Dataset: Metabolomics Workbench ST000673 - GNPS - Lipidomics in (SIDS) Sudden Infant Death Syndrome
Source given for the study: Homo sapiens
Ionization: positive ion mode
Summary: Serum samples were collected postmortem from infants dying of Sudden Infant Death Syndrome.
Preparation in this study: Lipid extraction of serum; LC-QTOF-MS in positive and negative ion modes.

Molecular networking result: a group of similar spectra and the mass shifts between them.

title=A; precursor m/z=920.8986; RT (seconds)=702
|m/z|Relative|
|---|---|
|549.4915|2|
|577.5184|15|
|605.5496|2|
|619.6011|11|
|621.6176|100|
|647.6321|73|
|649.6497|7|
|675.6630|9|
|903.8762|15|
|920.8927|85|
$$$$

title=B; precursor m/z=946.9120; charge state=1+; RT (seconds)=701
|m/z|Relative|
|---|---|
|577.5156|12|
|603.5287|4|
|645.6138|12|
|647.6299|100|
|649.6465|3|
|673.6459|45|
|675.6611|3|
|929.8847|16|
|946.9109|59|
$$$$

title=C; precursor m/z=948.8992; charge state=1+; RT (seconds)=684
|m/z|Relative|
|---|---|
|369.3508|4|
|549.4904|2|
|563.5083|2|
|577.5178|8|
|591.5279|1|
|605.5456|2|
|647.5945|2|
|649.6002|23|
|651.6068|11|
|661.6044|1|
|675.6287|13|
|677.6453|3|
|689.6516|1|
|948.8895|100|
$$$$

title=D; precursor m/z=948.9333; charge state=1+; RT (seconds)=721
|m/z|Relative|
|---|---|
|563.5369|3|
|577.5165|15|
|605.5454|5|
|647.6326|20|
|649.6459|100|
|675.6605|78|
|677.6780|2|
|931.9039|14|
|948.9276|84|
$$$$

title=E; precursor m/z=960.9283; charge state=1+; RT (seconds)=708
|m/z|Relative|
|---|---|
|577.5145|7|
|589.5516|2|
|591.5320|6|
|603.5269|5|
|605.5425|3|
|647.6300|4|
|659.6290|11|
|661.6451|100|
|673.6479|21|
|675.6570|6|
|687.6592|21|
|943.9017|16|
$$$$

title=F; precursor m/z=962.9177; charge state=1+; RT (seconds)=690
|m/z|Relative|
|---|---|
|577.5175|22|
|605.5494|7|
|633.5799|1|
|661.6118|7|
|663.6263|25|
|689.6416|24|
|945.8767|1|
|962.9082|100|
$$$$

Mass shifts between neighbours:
B - A: 26.0135 (+C2H2)
E - B: 14.0163 (+CH2)
D - A: 28.0347 (+C2H4)
F - D: 13.9844 (+O -H2)
F - C: 14.0184 (+CH2)

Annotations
B: Tentative: TG O-58:2 (C61H116O5, [M+NH4]+). Compound class: ether triacylglycerol.
A: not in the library; C59H114O5 as [M+NH4]+, related to B by -C2H2. Reads as C2H2 fewer.
E: Fragment formulas: 943.9017 C62H119O5+, 673.6479 C45H85O3+, 661.6451 C44H85O3+, 659.6290 C44H83O3+, 591.5320 C38H71O4+, 577.5145 C37H69O4+. Best ion formula, uncertain: C62H122NO5+.
D: Best ion formula, uncertain: C61H122NO5+.
F: Best ion formula, uncertain: C61H120NO6+.
C: Level 4: C60H118NO6+.
